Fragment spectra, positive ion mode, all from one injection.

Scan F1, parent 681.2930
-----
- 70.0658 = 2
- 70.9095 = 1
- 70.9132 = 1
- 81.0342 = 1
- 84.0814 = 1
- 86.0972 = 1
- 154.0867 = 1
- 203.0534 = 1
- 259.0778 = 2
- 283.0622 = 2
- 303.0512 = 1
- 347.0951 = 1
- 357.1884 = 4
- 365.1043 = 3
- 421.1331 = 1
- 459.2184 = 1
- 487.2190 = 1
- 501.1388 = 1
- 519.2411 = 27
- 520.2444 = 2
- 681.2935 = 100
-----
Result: Ion C28H50NaO17+, likely [M+Na]+ of C28H50O17; structure open. Estimated probability 0.97. CE 27.5.
Annotated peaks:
- 681.2935: precursor
- 519.2411: C22H40NaO12+
- 421.1331: C15H26NaO12+
- 357.1884: C16H30NaO7+
- 203.0534: C6H12NaO6+

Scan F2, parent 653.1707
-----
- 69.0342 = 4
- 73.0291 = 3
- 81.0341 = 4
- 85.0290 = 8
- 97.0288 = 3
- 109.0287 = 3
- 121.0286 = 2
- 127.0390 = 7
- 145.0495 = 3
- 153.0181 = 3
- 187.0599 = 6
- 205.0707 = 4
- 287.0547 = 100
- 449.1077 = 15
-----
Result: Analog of kaempferol-3-O-hexoxyl-hexoside (O=c1c(OC2OC(COC3OC(CO)C(O)C(O)C3O)C(O)C(O)C2O)c(-c2ccc(O)cc2)oc2cc(O)cc(O)c12); mass difference +42.0106, +C2H2O. Formula C29H32O17, [M+H]+. CE 27.5.
Annotated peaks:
- 449.1077: C21H21O11+
- 287.0547: C15H11O6+
- 205.0707: C8H13O6+
- 187.0599: C8H11O5+
- 153.0181: C7H5O4+
- 145.0495: C6H9O4+
- 127.0390: C6H7O3+
- 121.0286: C7H5O2+
- 109.0287: C6H5O2+
- 97.0288: C5H5O2+
- 85.0290: C4H5O2+
- 81.0341: C5H5O+
- 73.0291: C3H5O2+
- 69.0342: C4H5O+

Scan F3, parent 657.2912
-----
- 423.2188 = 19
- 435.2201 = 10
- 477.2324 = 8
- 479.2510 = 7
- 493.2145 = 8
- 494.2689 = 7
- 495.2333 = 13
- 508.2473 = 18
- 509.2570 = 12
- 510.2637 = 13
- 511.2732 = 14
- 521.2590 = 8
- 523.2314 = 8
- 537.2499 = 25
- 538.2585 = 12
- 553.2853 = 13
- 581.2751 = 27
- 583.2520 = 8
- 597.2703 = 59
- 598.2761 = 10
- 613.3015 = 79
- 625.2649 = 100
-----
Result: Ion C36H41N4O8+, likely [M+H]+ of C36H40N4O8; structure open. Likely class: Tetrapyrroles and derivatives. Estimated probability 0.91. CE 27.5.
Annotated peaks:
- 625.2649: C35H37N4O7+
- 613.3015: C35H41N4O6+
- 597.2703: C34H37N4O6+
- 581.2751: C34H37N4O5+
- 538.2585: C34H36NO5+
- 511.2732: C33H37NO4+•
- 510.2637: C33H36NO4+
- 509.2570: C33H35NO4+•
- 494.2689: C33H36NO3+
- 477.2324: C35H29N2+
- 423.2188: C27H27N4O+

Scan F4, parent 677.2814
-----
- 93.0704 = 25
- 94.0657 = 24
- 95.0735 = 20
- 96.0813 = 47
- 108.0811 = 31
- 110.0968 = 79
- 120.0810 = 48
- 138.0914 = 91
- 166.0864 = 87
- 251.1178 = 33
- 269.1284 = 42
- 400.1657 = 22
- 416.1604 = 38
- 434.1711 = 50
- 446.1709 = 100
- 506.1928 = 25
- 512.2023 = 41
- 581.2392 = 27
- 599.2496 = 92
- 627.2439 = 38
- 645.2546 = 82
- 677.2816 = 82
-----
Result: Ion C35H41N4O10+, likely [M+H]+ of C35H40N4O10; structure open. Likely class: Tetrapyrroles and derivatives. Estimated probability 0.93. CE 27.5.
Structure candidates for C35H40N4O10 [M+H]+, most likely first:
- COC(=O)C1C(=O)c2c([nH]c(Cc3[nH]c(C=O)c(C)c3CCO)c2C)C1=C1N=C(C=C2NC(=O)C(C(O)CO)=C2C)C(C)C1CCC(=O)O (in silico) (0.15)
- something else (0.85)
Annotated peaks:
- 677.2816: precursor
- 645.2546: C34H37N4O9+
- 627.2439: C34H35N4O8+
- 599.2496: C33H35N4O7+
- 512.2023: C26H30N3O8+
- 506.1928: C27H28N3O7+
- 446.1709: C25H24N3O5+
- 434.1711: C24H24N3O5+
- 416.1604: C24H22N3O4+
- 400.1657: C24H22N3O3+
- 269.1284: C16H17N2O2+
- 251.1178: C16H15N2O+
- 166.0864: C9H12NO2+
- 138.0914: C8H12NO+
- 120.0810: C8H10N+
- 110.0968: C7H12N+
- 108.0811: C7H10N+
- 96.0813: C6H10N+
- 94.0657: C6H8N+
- 93.0704: C7H9+

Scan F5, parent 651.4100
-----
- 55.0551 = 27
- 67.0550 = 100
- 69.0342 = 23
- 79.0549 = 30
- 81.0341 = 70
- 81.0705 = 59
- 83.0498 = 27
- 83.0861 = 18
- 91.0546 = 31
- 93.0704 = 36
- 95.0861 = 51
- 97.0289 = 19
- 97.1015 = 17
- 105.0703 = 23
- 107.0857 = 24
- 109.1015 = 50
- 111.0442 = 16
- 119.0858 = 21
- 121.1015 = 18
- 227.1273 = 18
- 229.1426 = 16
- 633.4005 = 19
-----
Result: Composition C36H59O10+; not identified further. Estimated probability 0.99. CE 27.5.
Annotated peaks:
- 633.4005: C36H57O9+
- 227.1273: C12H19O4+
- 121.1015: C9H13+
- 119.0858: C9H11+
- 111.0442: C6H7O2+
- 109.1015: C8H13+
- 107.0857: C8H11+
- 105.0703: C8H9+
- 97.1015: C7H13+
- 97.0289: C5H5O2+
- 95.0861: C7H11+
- 93.0704: C7H9+
- 91.0546: C7H7+
- 83.0861: C6H11+
- 83.0498: C5H7O+
- 81.0705: C6H9+
- 81.0341: C5H5O+
- 79.0549: C6H7+
- 69.0342: C4H5O+
- 67.0550: C5H7+
- 55.0551: C4H7+

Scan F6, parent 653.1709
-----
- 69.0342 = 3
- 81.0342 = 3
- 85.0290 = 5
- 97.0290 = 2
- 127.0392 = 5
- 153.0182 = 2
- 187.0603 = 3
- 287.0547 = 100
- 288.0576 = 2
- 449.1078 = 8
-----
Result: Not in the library, but it fragments like kaempferol-3-O-hexoxyl-hexoside (O=c1c(OC2OC(COC3OC(CO)C(O)C(O)C3O)C(O)C(O)C2O)c(-c2ccc(O)cc2)oc2cc(O)cc(O)c12) offset by +42.0106 = +C2H2O. Likely C29H32O17, observed as [M+H]+. CE 27.5.
Annotated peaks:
- 449.1078: C21H21O11+
- 287.0547: C15H11O6+
- 187.0603: C8H11O5+
- 153.0182: C7H5O4+
- 127.0392: C6H7O3+
- 97.0290: C5H5O2+
- 85.0290: C4H5O2+
- 81.0342: C5H5O+
- 69.0342: C4H5O+

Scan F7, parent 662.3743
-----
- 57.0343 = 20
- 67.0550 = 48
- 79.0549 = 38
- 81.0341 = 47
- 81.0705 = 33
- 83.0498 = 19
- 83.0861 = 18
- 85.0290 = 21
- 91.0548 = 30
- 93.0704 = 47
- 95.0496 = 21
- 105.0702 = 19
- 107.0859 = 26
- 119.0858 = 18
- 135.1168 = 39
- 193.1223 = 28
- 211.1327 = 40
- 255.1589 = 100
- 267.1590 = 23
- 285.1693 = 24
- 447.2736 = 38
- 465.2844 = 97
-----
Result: Ion C32H56NO13+, likely [M+NH4]+ of C32H52O13; structure open. Estimated probability 0.93. CE 27.5.
Annotated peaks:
- 465.2844: C26H41O7+
- 285.1693: C15H25O5+
- 267.1590: C15H23O4+
- 255.1589: C14H23O4+
- 211.1327: C12H19O3+
- 193.1223: C12H17O2+
- 135.1168: C10H15+
- 119.0858: C9H11+
- 107.0859: C8H11+
- 105.0702: C8H9+
- 95.0496: C6H7O+
- 93.0704: C7H9+
- 91.0548: C7H7+
- 85.0290: C4H5O2+
- 83.0861: C6H11+
- 83.0498: C5H7O+
- 81.0705: C6H9+
- 81.0341: C5H5O+
- 79.0549: C6H7+
- 67.0550: C5H7+
- 57.0343: C3H5O+

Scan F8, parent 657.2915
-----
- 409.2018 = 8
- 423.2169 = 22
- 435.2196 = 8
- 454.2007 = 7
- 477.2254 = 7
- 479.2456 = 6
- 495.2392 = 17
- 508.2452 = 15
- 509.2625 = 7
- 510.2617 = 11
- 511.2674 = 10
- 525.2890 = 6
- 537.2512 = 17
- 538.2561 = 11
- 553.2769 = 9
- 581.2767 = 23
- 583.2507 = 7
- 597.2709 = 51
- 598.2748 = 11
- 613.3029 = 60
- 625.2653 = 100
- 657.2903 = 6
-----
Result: Ion C36H41N4O8+, likely [M+H]+ of C36H40N4O8; structure open. Likely class: Tetrapyrroles and derivatives. Estimated probability 0.91. CE 27.5.
Annotated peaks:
- 657.2903: precursor
- 625.2653: C35H37N4O7+
- 613.3029: C35H41N4O6+
- 597.2709: C34H37N4O6+
- 581.2767: C34H37N4O5+
- 538.2561: C29H36N3O7+
- 537.2512: C32H33N4O4+
- 511.2674: C28H37N3O6+•
- 508.2452: C28H34N3O6+
- 495.2392: C30H31N4O3+
- 479.2456: C30H31N4O2+
- 454.2007: C29H28NO4+
- 423.2169: C26H31O5+

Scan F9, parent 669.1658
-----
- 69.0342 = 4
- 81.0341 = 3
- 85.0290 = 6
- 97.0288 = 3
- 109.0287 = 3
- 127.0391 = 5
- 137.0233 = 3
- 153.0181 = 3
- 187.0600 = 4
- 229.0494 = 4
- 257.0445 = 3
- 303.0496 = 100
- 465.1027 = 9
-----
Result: Ion C29H33O18+, likely [M+H]+ of C29H32O18; structure open. Likely class: Flavonoids. Estimated probability 0.98. CE 27.5.
Annotated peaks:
- 465.1027: C21H21O12+
- 303.0496: C15H11O7+
- 229.0494: C13H9O4+
- 127.0391: C6H7O3+
- 85.0290: C4H5O2+
- 69.0342: C4H5O+

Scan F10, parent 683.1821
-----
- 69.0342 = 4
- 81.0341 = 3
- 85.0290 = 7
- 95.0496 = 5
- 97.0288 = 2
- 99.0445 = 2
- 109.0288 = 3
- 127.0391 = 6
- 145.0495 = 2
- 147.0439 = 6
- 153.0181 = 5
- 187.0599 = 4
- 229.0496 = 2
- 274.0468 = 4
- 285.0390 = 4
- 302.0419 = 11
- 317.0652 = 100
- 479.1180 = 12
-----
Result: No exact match. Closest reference: a known compound, COc1cc(-c2oc3cc(O)cc(O)c3c(=O)c2OCC2OC(OC3OC(C)C(O)C(O)C3O)C(O)C(O)C2O)ccc1O ([M+H]+ 625.1763), shifted by +58.0055 (+C2H2O2). Ion C30H35O18+, neutral C30H34O18. The formula is firmer than the structure. CE 27.5.
Annotated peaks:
- 479.1180: C22H23O12+
- 317.0652: C16H13O7+
- 302.0419: C15H10O7+•
- 285.0390: C15H9O6+
- 229.0496: C13H9O4+
- 187.0599: C8H11O5+
- 153.0181: C7H5O4+
- 145.0495: C6H9O4+
- 127.0391: C6H7O3+
- 109.0288: C6H5O2+
- 97.0288: C5H5O2+
- 85.0290: C4H5O2+
- 81.0341: C5H5O+
- 69.0342: C4H5O+

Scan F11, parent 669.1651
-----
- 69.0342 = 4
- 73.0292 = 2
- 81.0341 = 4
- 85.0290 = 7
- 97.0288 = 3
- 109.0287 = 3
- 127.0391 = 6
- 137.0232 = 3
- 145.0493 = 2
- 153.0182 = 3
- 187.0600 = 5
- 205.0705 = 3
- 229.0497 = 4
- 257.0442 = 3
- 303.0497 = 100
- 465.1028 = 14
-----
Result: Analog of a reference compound (O=c1c(OC2OC(CO)C(OC3OC(CO)C(O)C(O)C3O)C(O)C2O)c(-c2ccc(O)c(O)c2)oc2cc(O)cc(O)c12); mass difference +42.0106, +C2H2O. Ion C29H33O18+, neutral C29H32O18. CE 27.5.
Annotated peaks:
- 303.0497: C15H11O7+
- 257.0442: C14H9O5+
- 229.0497: C13H9O4+
- 205.0705: C8H13O6+
- 187.0600: C8H11O5+
- 153.0182: C7H5O4+
- 145.0493: C6H9O4+
- 137.0232: C7H5O3+
- 127.0391: C6H7O3+
- 109.0287: C6H5O2+
- 97.0288: C5H5O2+
- 85.0290: C4H5O2+
- 81.0341: C5H5O+
- 73.0292: C3H5O2+
- 69.0342: C4H5O+

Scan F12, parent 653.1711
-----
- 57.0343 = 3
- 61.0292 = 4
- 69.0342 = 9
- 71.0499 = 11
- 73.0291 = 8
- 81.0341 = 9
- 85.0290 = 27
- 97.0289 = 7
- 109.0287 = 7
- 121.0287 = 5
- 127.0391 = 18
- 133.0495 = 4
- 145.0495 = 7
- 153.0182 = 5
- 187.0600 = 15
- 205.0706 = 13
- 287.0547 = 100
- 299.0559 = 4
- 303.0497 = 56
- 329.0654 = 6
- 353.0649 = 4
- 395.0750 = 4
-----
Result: Level 3: related to the [M+H]+ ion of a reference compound, CC(=O)OCC1OC(Oc2c(-c3ccc(O)cc3)oc3cc(OC4OC(CO)C(O)C(O)C4O)cc(O)c3c2=O)C(OC2OC(C)C(O)C(O)C2O)C(O)C1O, with -C6H10O4 (-146.0579 Da). Formula C29H32O17, [M+H]+. The formula is firmer than the structure. CE 27.5.
Annotated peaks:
- 303.0497: C15H11O7+
- 287.0547: C15H11O6+
- 205.0706: C8H13O6+
- 187.0600: C8H11O5+
- 153.0182: C7H5O4+
- 145.0495: C6H9O4+
- 127.0391: C6H7O3+
- 121.0287: C7H5O2+
- 109.0287: C6H5O2+
- 97.0289: C5H5O2+
- 85.0290: C4H5O2+
- 81.0341: C5H5O+
- 71.0499: C4H7O+
- 69.0342: C4H5O+

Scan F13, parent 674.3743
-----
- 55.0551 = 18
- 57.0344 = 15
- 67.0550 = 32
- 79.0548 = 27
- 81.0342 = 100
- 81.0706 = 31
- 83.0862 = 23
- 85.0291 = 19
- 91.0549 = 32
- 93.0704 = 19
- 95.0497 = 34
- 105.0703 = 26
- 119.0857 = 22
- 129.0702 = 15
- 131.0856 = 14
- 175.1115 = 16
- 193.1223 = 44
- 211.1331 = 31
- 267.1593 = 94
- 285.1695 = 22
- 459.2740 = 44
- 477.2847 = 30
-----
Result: Ion C33H56NO13+, likely [M+NH4]+ of C33H52O13; structure open. Estimated probability 0.91. CE 27.5.
Annotated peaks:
- 477.2847: C27H41O7+
- 285.1695: C15H25O5+
- 267.1593: C15H23O4+
- 211.1331: C12H19O3+
- 193.1223: C12H17O2+
- 175.1115: C12H15O+
- 131.0856: C10H11+
- 129.0702: C10H9+
- 119.0857: C9H11+
- 105.0703: C8H9+
- 95.0497: C6H7O+
- 93.0704: C7H9+
- 91.0549: C7H7+
- 85.0291: C4H5O2+
- 83.0862: C6H11+
- 81.0706: C6H9+
- 81.0342: C5H5O+
- 79.0548: C6H7+
- 67.0550: C5H7+
- 57.0344: C3H5O+
- 55.0551: C4H7+

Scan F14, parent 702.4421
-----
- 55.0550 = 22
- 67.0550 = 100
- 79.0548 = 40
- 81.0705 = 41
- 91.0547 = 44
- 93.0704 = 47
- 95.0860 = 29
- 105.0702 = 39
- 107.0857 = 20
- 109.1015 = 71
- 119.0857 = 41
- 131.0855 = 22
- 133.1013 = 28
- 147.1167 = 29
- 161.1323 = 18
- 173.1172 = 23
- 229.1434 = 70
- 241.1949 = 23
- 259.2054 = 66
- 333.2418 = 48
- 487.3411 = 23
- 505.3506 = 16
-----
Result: Ion C36H64NO12+, likely [M+NH4]+ of C36H60O12; structure open. Estimated probability 0.94. CE 27.5.
Annotated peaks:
- 333.2418: C21H33O3+
- 259.2054: C18H27O+
- 241.1949: C18H25+
- 229.1434: C12H21O4+
- 173.1172: C9H17O3+
- 161.1323: C12H17+
- 147.1167: C11H15+
- 133.1013: C10H13+
- 131.0855: C10H11+
- 119.0857: C9H11+
- 109.1015: C8H13+
- 107.0857: C8H11+
- 105.0702: C8H9+
- 95.0860: C7H11+
- 93.0704: C7H9+
- 91.0547: C7H7+
- 81.0705: C6H9+
- 79.0548: C6H7+
- 67.0550: C5H7+
- 55.0550: C4H7+

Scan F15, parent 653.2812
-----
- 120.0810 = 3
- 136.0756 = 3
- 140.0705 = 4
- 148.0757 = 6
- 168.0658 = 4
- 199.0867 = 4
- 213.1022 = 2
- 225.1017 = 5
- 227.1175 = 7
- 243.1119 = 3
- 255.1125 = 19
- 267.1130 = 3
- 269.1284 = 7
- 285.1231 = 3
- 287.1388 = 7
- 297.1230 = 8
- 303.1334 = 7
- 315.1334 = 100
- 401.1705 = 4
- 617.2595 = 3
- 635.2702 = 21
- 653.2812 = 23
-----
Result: Ion C33H41N4O10+, likely [M+H]+ of C33H40N4O10; structure open. Likely class: Tetrapyrroles and derivatives. Estimated probability 0.93. CE 27.5.
Annotated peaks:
- 653.2812: precursor
- 635.2702: C33H39N4O9+
- 401.1705: C21H25N2O6+
- 315.1334: C17H19N2O4+
- 303.1334: C16H19N2O4+
- 297.1230: C17H17N2O3+
- 287.1388: C16H19N2O3+
- 269.1284: C16H17N2O2+
- 255.1125: C15H15N2O2+
- 227.1175: C14H15N2O+
- 225.1017: C14H13N2O+
- 199.0867: C12H11N2O+
- 168.0658: C8H10NO3+
- 148.0757: C9H10NO+

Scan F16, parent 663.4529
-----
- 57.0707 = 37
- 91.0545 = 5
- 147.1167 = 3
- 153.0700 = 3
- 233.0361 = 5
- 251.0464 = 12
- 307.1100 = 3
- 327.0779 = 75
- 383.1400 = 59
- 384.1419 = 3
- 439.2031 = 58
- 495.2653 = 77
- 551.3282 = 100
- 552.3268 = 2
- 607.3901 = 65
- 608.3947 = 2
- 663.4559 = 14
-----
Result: Tentative: Tris(2,4-di-tert-butylphenyl)phosphate (C42H63O4P, [M+H]+), CC(C)(C)c1ccc(OP(=O)(Oc2ccc(C(C)(C)C)cc2C(C)(C)C)Oc2ccc(C(C)(C)C)cc2C(C)(C)C)c(C(C)(C)C)c1, or a close isomer. Class: Organic acids and derivatives > Organic phosphoric acids and derivatives. CE 27.5.
Annotated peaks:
- 663.4559: precursor
- 607.3901: C38H56O4P+
- 551.3282: C34H48O4P+
- 495.2653: C30H40O4P+
- 439.2031: C26H32O4P+
- 383.1400: C22H24O4P+
- 327.0779: C18H16O4P+

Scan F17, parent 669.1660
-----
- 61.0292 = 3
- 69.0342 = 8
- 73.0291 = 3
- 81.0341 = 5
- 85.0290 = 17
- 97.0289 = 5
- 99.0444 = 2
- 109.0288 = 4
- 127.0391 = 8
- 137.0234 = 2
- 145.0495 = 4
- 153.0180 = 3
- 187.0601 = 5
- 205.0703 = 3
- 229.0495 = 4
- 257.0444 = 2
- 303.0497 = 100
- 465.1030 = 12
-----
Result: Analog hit: a known compound | O=c1c(OC2OC(CO)C(OC3OC(CO)C(O)C(O)C3O)C(O)C2O)c(-c2ccc(O)c(O)c2)oc2cc(O)cc(O)c12 | [M+H]+ | delta +42.0106 | +C2H2O. So [M+H]+ of C29H32O18. The scaffold is a hypothesis. CE 27.5.
Annotated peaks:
- 303.0497: C15H11O7+
- 257.0444: C14H9O5+
- 229.0495: C13H9O4+
- 205.0703: C8H13O6+
- 187.0601: C8H11O5+
- 153.0180: C7H5O4+
- 145.0495: C6H9O4+
- 137.0234: C7H5O3+
- 127.0391: C6H7O3+
- 109.0288: C6H5O2+
- 99.0444: C5H7O2+
- 97.0289: C5H5O2+
- 85.0290: C4H5O2+
- 81.0341: C5H5O+
- 73.0291: C3H5O2+
- 69.0342: C4H5O+
- 61.0292: C2H5O2+

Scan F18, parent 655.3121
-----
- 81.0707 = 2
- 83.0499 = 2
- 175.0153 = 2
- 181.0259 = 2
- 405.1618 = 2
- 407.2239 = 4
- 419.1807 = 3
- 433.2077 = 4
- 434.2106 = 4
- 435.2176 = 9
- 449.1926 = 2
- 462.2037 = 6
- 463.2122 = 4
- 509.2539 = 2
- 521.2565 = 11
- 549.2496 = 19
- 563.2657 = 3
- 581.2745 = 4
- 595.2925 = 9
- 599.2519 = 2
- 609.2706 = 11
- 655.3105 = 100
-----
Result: Ion C37H43N4O7+, likely [M+H]+ of C37H42N4O7; structure open. Likely class: Tetrapyrroles and derivatives. Estimated probability 0.92. CE 27.5.
Annotated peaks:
- 655.3105: precursor
- 609.2706: C35H37N4O6+
- 599.2519: C33H35N4O7+
- 595.2925: C35H39N4O5+
- 563.2657: C34H35N4O4+
- 549.2496: C33H33N4O4+
- 462.2037: C26H28N3O5+
- 433.2077: C21H29N4O6+
- 419.1807: C21H27N2O7+
- 407.2239: C27H27N4+
- 83.0499: C5H7O+
- 81.0707: C6H9+

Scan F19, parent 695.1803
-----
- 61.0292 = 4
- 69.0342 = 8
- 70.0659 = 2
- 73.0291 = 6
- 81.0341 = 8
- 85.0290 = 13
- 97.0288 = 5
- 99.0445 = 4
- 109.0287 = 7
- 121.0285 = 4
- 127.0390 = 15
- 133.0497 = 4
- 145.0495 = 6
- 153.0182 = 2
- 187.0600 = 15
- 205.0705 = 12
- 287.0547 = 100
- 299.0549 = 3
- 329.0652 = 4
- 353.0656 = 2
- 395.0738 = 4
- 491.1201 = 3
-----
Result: Ion C31H35O18+, likely [M+H]+ of C31H34O18; structure open. Likely class: Flavonoids. Estimated probability 0.96. CE 27.5.
Annotated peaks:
- 329.0652: C17H13O7+
- 287.0547: C15H11O6+
- 205.0705: C8H13O6+
- 187.0600: C8H11O5+
- 145.0495: C6H9O4+
- 133.0497: C5H9O4+
- 127.0390: C6H7O3+
- 121.0285: C7H5O2+
- 109.0287: C6H5O2+
- 99.0445: C5H7O2+
- 97.0288: C5H5O2+
- 85.0290: C4H5O2+
- 81.0341: C5H5O+
- 73.0291: C3H5O2+
- 69.0342: C4H5O+

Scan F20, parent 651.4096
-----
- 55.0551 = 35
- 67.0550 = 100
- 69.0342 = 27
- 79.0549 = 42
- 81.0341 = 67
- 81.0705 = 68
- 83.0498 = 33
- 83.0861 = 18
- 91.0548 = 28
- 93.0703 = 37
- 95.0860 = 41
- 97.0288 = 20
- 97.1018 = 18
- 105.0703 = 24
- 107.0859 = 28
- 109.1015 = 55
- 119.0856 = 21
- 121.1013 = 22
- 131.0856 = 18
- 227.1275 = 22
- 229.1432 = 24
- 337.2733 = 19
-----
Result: Composition C36H59O10+; not identified further. Estimated probability 0.99. CE 27.5.
Annotated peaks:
- 337.2733: C21H37O3+
- 229.1432: C12H21O4+
- 227.1275: C12H19O4+
- 131.0856: C10H11+
- 121.1013: C9H13+
- 119.0856: C9H11+
- 109.1015: C8H13+
- 107.0859: C8H11+
- 105.0703: C8H9+
- 97.1018: C7H13+
- 97.0288: C5H5O2+
- 95.0860: C7H11+
- 93.0703: C7H9+
- 91.0548: C7H7+
- 83.0861: C6H11+
- 83.0498: C5H7O+
- 81.0705: C6H9+
- 81.0341: C5H5O+
- 79.0549: C6H7+
- 69.0342: C4H5O+
- 67.0550: C5H7+
- 55.0551: C4H7+

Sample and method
Organism listed for the study: Vachellia farnesiana
Instrument: Q Exactive
Data set: Reference metabolome of Vachellia farnesiana, several tissues, redundant spectra removed
